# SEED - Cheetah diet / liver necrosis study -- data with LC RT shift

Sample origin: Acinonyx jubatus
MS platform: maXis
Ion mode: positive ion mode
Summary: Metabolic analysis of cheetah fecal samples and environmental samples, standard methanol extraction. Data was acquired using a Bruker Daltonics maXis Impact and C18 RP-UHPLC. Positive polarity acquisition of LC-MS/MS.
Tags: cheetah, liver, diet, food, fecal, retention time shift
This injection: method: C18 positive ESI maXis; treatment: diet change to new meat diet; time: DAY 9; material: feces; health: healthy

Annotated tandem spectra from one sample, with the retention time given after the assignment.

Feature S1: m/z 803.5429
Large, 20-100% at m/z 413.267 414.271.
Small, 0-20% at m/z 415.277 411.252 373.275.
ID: The ion is C48H76NaO8+. Likely class: Steroids and steroid derivatives. It comes off at 354 s.
Assigned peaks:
  m/z 373.275 C24H37O3+
  m/z 413.267 C24H38NaO4+

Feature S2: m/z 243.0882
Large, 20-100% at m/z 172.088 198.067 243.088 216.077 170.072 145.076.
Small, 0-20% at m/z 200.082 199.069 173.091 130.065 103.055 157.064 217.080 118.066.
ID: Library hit: lumichrome; C12H10N4O2; [M+H]+; Cc1cc2nc3[nH]c(=O)[nH]c(=O)c3nc2cc1C. It comes off at 245 s.
Assigned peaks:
  m/z 103.055 C8H7+
  m/z 118.066 C8H8N+
  m/z 130.065 C9H8N+
  m/z 145.076 C9H9N2+ (loss of C3H2N2O2)
  m/z 170.072 C10H8N3+ (loss of C2H3NO2)
  m/z 172.088 C10H10N3+ (loss of C2HNO2)
  m/z 198.067 C11H8N3O+ (loss of CH3NO)
  m/z 200.082 C11H10N3O+ (loss of HNCO)
  m/z 216.077 C11H10N3O2+ (loss of HCN)
  m/z 243.088 precursor

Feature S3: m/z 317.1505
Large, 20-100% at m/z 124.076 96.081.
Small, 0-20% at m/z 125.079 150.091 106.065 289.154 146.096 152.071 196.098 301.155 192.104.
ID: Likely formula C17H20N2O4 ([M+H]+, ion C17H21N2O4+). Likely class: Carboxylic acids and derivatives. It comes off at 240 s.
Assigned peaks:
  m/z 96.081 C6H10N+
  m/z 106.065 C7H8N+
  m/z 124.076 C7H10NO+
  m/z 146.096 C10H12N+
  m/z 150.091 C9H12NO+
  m/z 152.071 C8H10NO2+
  m/z 196.098 C10H14NO3+
  m/z 289.154 C16H21N2O3+ (loss of CO)

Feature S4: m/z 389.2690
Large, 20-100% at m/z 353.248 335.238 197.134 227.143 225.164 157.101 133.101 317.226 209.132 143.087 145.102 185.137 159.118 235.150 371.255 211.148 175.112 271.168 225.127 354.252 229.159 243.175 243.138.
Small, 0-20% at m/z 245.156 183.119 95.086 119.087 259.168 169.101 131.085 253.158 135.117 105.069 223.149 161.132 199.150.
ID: The ion is C24H37O4+. Likely class: Steroids and steroid derivatives. It comes off at 319 s.
Assigned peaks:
  m/z 95.086 C7H11+
  m/z 131.085 C10H11+
  m/z 133.101 C10H13+
  m/z 135.117 C10H15+
  m/z 143.087 C11H11+
  m/z 145.102 C11H13+
  m/z 157.101 C12H13+
  m/z 159.118 C12H15+
  m/z 161.132 C12H17+
  m/z 169.101 C13H13+
  m/z 175.112 C12H15O+
  m/z 197.134 C15H17+
  m/z 199.150 C15H19+
  m/z 209.132 C16H17+
  m/z 211.148 C16H19+
  m/z 225.164 C17H21+
  m/z 227.143 C16H19O+
  m/z 229.159 C16H21O+
  m/z 243.138 C16H19O2+
  m/z 243.175 C17H23O+
  m/z 317.226 C24H29+ (loss of H8O4)
  m/z 335.238 C24H31O+ (loss of 3 H2O)
  m/z 353.248 C24H33O2+ (loss of 2 H2O)

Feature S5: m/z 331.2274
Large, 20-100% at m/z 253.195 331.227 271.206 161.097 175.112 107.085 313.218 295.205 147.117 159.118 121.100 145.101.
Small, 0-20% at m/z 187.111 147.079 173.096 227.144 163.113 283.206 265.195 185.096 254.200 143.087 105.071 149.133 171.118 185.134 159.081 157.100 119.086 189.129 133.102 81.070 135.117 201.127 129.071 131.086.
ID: The ion is C21H31O3+. It comes off at 284 s.
Assigned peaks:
  m/z 81.070 C6H9+
  m/z 105.071 C8H9+
  m/z 107.085 C8H11+
  m/z 119.086 C9H11+
  m/z 129.071 C10H9+
  m/z 131.086 C10H11+
  m/z 133.102 C10H13+
  m/z 135.117 C10H15+
  m/z 143.087 C11H11+
  m/z 145.101 C11H13+
  m/z 147.117 C11H15+
  m/z 149.133 C11H17+
  m/z 159.081 C11H11O+
  m/z 159.118 C12H15+
  m/z 161.097 C11H13O+
  m/z 163.113 C11H15O+
  m/z 173.096 C12H13O+
  m/z 175.112 C12H15O+
  m/z 185.096 C13H13O+
  m/z 185.134 C14H17+
  m/z 187.111 C13H15O+
  m/z 189.129 C13H17O+
  m/z 201.127 C14H17O+
  m/z 227.144 C16H19O+
  m/z 253.195 C19H25+ (loss of C2H6O3)
  m/z 265.195 C20H25+ (loss of CH6O3)
  m/z 271.206 C19H27O+ (loss of C2H4O2)
  m/z 283.206 C20H27O+ (loss of CH4O2)
  m/z 295.205 C21H27O+ (loss of 2 H2O)
  m/z 313.218 C21H29O2+ (loss of H2O)
  m/z 331.227 precursor

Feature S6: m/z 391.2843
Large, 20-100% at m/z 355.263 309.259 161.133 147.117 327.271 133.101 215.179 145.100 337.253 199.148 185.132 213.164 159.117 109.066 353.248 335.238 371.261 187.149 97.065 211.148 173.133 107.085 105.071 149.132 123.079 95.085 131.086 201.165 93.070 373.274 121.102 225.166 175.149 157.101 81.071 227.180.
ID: Level 3: C24H38O4 | [M+H]+ | 12-Ketolithocholic acid or isomer | CC(CCC(=O)O)C1CCC2C3CCC4CC(O)CCC4(C)C3CC(=O)C12C. (Lipids and lipid-like molecules / Steroids and steroid derivatives). It comes off at 355 s.
Assigned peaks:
  m/z 105.071 C8H9+
  m/z 107.085 C8H11+
  m/z 121.102 C9H13+
  m/z 131.086 C10H11+
  m/z 133.101 C10H13+
  m/z 147.117 C11H15+
  m/z 149.132 C11H17+
  m/z 157.101 C12H13+
  m/z 159.117 C12H15+
  m/z 161.133 C12H17+
  m/z 173.133 C13H17+
  m/z 175.149 C13H19+
  m/z 185.132 C14H17+
  m/z 187.149 C14H19+
  m/z 199.148 C15H19+
  m/z 201.165 C15H21+
  m/z 211.148 C16H19+
  m/z 213.164 C16H21+
  m/z 215.179 C16H23+
  m/z 227.180 C17H23+
  m/z 309.259 C23H33+ (loss of CH6O4)
  m/z 327.271 C23H35O+ (loss of CH2O2 + H2O)
  m/z 337.253 C24H33O+ (loss of 3 H2O)
  m/z 355.263 C24H35O2+ (loss of 2 H2O)
  m/z 373.274 C24H37O3+ (loss of H2O)

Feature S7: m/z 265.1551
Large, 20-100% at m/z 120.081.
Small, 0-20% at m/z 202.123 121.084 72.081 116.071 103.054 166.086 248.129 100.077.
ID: The ion is C14H21N2O3+. Likely class: Carboxylic acids and derivatives. It comes off at 198 s.
Assigned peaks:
  m/z 72.081 C4H10N+
  m/z 100.077 C5H10NO+
  m/z 103.054 C8H7+
  m/z 116.071 C5H10NO2+
  m/z 120.081 C8H10N+
  m/z 166.086 C9H12NO2+ (loss of C5H9NO)
  m/z 202.123 C13H16NO+ (loss of CH5NO2)
  m/z 248.129 C14H18NO3+ (loss of NH3)

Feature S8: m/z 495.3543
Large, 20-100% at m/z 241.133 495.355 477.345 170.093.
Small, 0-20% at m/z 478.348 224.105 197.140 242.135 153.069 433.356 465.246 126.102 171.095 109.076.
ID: Likely formula C26H46N4O5 ([M+H]+, ion C26H47N4O5+). It comes off at 311 s.
Assigned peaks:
  m/z 109.076 C6H9N2+
  m/z 126.102 C6H12N3+
  m/z 170.093 C7H12N3O2+
  m/z 197.140 C9H17N4O+
  m/z 241.133 C15H17N2O+
  m/z 433.356 C25H45N4O2+ (loss of CH2O3)
  m/z 477.345 C26H45N4O4+ (loss of H2O)
  m/z 495.355 precursor
Structure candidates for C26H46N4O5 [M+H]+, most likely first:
  CCCCCCCCCCCCCC(O)CC(=O)NCCC(=O)NC(Cc1cncn1C)C(=O)O (in silico) (0.06)
  Cn1cncc1CC(NC(=O)CCNC(=O)CCCCCCCCCCCCCCCO)C(=O)O (in silico) (0.04)
  something else (0.90)

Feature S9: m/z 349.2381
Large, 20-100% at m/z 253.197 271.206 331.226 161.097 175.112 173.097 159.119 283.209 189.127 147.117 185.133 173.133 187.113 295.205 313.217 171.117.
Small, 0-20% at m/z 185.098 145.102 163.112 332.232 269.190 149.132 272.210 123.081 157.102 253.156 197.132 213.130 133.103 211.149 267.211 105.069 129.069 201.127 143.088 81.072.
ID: The ion is C21H33O4+. Likely class: Steroids and steroid derivatives. It comes off at 286 s.
Assigned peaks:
  m/z 123.081 C8H11O+
  m/z 145.102 C11H13+
  m/z 147.117 C11H15+
  m/z 149.132 C11H17+
  m/z 157.102 C12H13+
  m/z 161.097 C11H13O+
  m/z 163.112 C11H15O+
  m/z 171.117 C13H15+
  m/z 173.097 C12H13O+
  m/z 173.133 C13H17+
  m/z 175.112 C12H15O+
  m/z 185.133 C14H17+
  m/z 187.113 C13H15O+
  m/z 189.127 C13H17O+
  m/z 201.127 C14H17O+
  m/z 253.197 C19H25+ (loss of C2H8O4)
  m/z 267.211 C20H27+ (loss of CH6O4)
  m/z 269.190 C19H25O+ (loss of C2H8O3)
  m/z 271.206 C19H27O+ (loss of C2H6O3)
  m/z 295.205 C21H27O+ (loss of 3 H2O)
  m/z 313.217 C21H29O2+ (loss of 2 H2O)
  m/z 331.226 C21H31O3+ (loss of H2O)

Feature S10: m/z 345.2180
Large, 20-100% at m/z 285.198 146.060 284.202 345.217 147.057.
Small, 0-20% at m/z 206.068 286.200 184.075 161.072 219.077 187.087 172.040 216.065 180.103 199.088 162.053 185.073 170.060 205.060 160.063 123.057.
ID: Likely formula C20H28N2O3 ([M+H]+, ion C20H29N2O3+). It comes off at 345 s.
Assigned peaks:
  m/z 123.057 C6H7N2O+
  m/z 146.060 C9H8NO+
  m/z 161.072 C9H9N2O+
  m/z 170.060 C11H8NO+
  m/z 172.040 C10H6NO2+
  m/z 180.103 C10H14NO2+
  m/z 184.075 C12H10NO+
  m/z 187.087 C11H11N2O+
  m/z 199.088 C12H11N2O+
  m/z 206.068 C10H10N2O3+•
  m/z 216.065 C12H10NO3+
  m/z 219.077 C11H11N2O3+
  m/z 284.202 C19H26NO+ (loss of CH3NO2)
  m/z 285.198 C18H25N2O+ (loss of C2H4O2)
  m/z 345.217 precursor

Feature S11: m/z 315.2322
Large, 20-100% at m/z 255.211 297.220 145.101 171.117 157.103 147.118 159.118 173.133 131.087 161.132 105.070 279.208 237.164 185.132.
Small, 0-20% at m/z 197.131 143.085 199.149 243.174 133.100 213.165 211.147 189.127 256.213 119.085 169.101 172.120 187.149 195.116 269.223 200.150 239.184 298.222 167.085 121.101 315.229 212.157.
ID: The ion is C21H31O2+. It comes off at 278 s.
Assigned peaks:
  m/z 105.070 C8H9+
  m/z 121.101 C9H13+
  m/z 131.087 C10H11+
  m/z 143.085 C11H11+
  m/z 145.101 C11H13+
  m/z 161.132 C12H17+
  m/z 167.085 C13H11+
  m/z 169.101 C13H13+
  m/z 171.117 C13H15+
  m/z 173.133 C13H17+
  m/z 185.132 C14H17+
  m/z 187.149 C14H19+
  m/z 189.127 C13H17O+
  m/z 199.149 C15H19+
  m/z 213.165 C16H21+
  m/z 237.164 C18H21+ (loss of C3H10O2)
  m/z 243.174 C17H23O+ (loss of C4H8O)
  m/z 255.211 C19H27+ (loss of C2H4O2)
  m/z 297.220 C21H29O+ (loss of H2O)
Structure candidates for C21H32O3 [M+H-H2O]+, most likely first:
  17alpha-hydroxypregnenolone, CC(=O)C1(O)CCC2C3CC=C4CC(O)CCC4(C)C3CCC21C (0.22)
  12-hydroxypregnane-3,20-dione, CC(=O)C1CCC2C3CCC4CC(=O)CCC4(C)C3CC(O)C12C (0.05)
  something else (0.73)

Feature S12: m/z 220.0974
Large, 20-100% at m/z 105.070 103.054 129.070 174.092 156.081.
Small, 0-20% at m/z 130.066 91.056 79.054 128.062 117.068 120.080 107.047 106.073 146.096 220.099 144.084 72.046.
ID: The ion is C12H14NO3+. Likely class: Carboxylic acids and derivatives. It comes off at 230 s.
Assigned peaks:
  m/z 79.054 C6H7+
  m/z 103.054 C8H7+
  m/z 105.070 C8H9+
  m/z 129.070 C10H9+ (loss of C2H5NO3)
  m/z 146.096 C10H12N+ (loss of C2H2O3)
  m/z 156.081 C11H10N+ (loss of CH2O2 + H2O)
  m/z 174.092 C11H12NO+ (loss of CH2O2)
  m/z 220.099 precursor

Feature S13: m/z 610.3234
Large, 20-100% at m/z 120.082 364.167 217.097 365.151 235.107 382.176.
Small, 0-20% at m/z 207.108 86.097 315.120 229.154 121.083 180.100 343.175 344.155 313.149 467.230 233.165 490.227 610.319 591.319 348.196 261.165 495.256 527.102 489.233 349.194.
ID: Likely formula C32H43N5O7 ([M+H]+, ion C32H44N5O7+). Likely class: Polypeptides. It comes off at 270 s.
Assigned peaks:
  m/z 86.097 C5H12N+
  m/z 120.082 C8H10N+
  m/z 207.108 C6H15N4O4+
  m/z 217.097 C12H13N2O2+
  m/z 233.165 C14H21N2O+
  m/z 261.165 C20H21+
  m/z 315.120 C13H19N2O7+
  m/z 343.175 C17H27O7+
  m/z 344.155 C13H22N5O6+
  m/z 348.196 C23H26NO2+
  m/z 349.194 C22H25N2O2+
  m/z 364.167 C21H22N3O3+
  m/z 365.151 C21H21N2O4+
  m/z 382.176 C21H24N3O4+
  m/z 467.230 C25H31N4O5+
  m/z 489.233 C24H33N4O7+
  m/z 610.319 precursor
Structure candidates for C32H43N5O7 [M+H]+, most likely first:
  CC(C)CC(NC(=O)C(Cc1ccccc1)NC(=O)C(CO)NC(=O)C(N)Cc1ccccc1)C(=O)N1CCCC1C(=O)O (in silico) (0.14)
  CCC(C)C(NC(=O)C(Cc1ccccc1)NC(=O)C(CO)NC(=O)C(N)Cc1ccccc1)C(=O)N1CCCC1C(=O)O (in silico) (0.10)
  something else (0.76)

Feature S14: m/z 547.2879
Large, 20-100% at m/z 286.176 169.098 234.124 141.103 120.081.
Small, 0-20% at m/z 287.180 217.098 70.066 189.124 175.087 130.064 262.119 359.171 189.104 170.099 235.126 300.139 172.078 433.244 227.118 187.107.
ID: Likely formula C26H38N6O7 ([M+H]+, ion C26H39N6O7+). Likely class: Polypeptides. It comes off at 228 s.
Assigned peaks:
  m/z 70.066 C4H8N+
  m/z 120.081 C8H10N+
  m/z 141.103 C7H13N2O+
  m/z 169.098 C8H13N2O2+
  m/z 175.087 C10H11N2O+
  m/z 187.107 C8H15N2O3+
  m/z 189.124 C8H17N2O3+
  m/z 217.098 C12H13N2O2+
  m/z 227.118 C14H15N2O+
  m/z 234.124 C12H16N3O2+
  m/z 262.119 C13H16N3O3+
  m/z 286.176 C13H24N3O4+
  m/z 300.139 C21H18NO+
  m/z 359.171 C18H23N4O4+
Structure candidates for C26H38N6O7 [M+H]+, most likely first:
  CC(NC(=O)C1CCCN1C(=O)C(Cc1ccccc1)NC(=O)C(N)CC(N)=O)C(=O)NC(C(=O)O)C(C)C (in silico) (0.23)
  something else (0.77)

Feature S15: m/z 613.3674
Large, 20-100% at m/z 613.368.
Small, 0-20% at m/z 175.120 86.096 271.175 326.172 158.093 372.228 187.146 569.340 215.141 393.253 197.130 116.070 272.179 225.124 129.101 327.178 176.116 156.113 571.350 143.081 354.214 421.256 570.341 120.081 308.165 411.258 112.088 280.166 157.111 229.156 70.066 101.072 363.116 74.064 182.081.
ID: Likely formula C27H48N8O8 ([M+H]+, ion C27H49N8O8+). Likely class: Polypeptides. It comes off at 226 s.
Assigned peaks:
  m/z 70.066 C4H8N+
  m/z 86.096 C5H12N+
  m/z 101.072 C4H9N2O+
  m/z 120.081 C8H10N+
  m/z 156.113 C7H14N3O+
  m/z 158.093 C6H12N3O2+
  m/z 175.120 C6H15N4O2+
  m/z 182.081 C9H12NO3+
  m/z 197.130 C10H17N2O2+
  m/z 215.141 C13H17N3+•
  m/z 225.124 C11H17N2O3+
  m/z 229.156 C11H21N2O3+
  m/z 271.175 C10H21N7O2+•
  m/z 280.166 C14H22N3O3+
  m/z 308.165 C20H22NO2+
  m/z 372.228 C21H30N3O3+
  m/z 411.258 C15H35N6O7+
  m/z 569.340 C25H45N8O7+ (loss of C2H4O)
  m/z 613.368 precursor

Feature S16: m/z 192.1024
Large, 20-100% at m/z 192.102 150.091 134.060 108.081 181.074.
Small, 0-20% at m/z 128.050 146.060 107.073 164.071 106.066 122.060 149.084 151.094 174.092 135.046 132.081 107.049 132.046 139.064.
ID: The ion is C11H14NO2+. It comes off at 212 s.
Assigned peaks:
  m/z 106.066 C7H8N+ (loss of C4H6O2)
  m/z 107.049 C7H7O+ (loss of C4H7NO)
  m/z 107.073 C7H9N+•
  m/z 108.081 C7H10N+ (loss of C4H4O2)
  m/z 122.060 C7H8NO+ (loss of C4H6O)
  m/z 128.050 C9H6N+ (loss of C2H8O2)
  m/z 132.081 C9H10N+ (loss of C2H4O2)
  m/z 134.060 C8H8NO+ (loss of C3H6O)
  m/z 146.060 C9H8NO+ (loss of C2H6O)
  m/z 149.084 C9H11NO+•
  m/z 150.091 C9H12NO+ (loss of C2H2O)
  m/z 164.071 C9H10NO2+ (loss of C2H4)
  m/z 174.092 C11H12NO+ (loss of H2O)
  m/z 192.102 precursor

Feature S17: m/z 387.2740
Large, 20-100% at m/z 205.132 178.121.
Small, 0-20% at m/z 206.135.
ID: The ion is C20H36N4NaO2+. It comes off at 260 s.
Assigned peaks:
  m/z 178.121 C9H17NNaO+
  m/z 205.132 C10H18N2NaO+

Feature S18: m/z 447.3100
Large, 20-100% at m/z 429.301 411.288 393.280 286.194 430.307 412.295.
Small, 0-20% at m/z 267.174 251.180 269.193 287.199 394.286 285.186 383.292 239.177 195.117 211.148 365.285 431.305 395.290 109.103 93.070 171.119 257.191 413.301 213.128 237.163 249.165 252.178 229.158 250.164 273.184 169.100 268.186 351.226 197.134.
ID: The ion is C27H43O5+. Likely class: Steroids and steroid derivatives. It comes off at 355 s.
Assigned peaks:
  m/z 93.070 C7H9+
  m/z 195.117 C15H15+
  m/z 211.148 C16H19+
  m/z 213.128 C15H17O+
  m/z 229.158 C16H21O+
  m/z 237.163 C18H21+
  m/z 257.191 C18H25O+
  m/z 273.184 C18H25O2+
  m/z 285.186 C19H25O2+
  m/z 286.194 C19H26O2+•
  m/z 365.285 C26H37O+ (loss of CH6O4)
  m/z 393.280 C27H37O2+ (loss of 3 H2O)
  m/z 429.301 C27H41O4+ (loss of H2O)
  m/z 430.307 C27H42O4+•
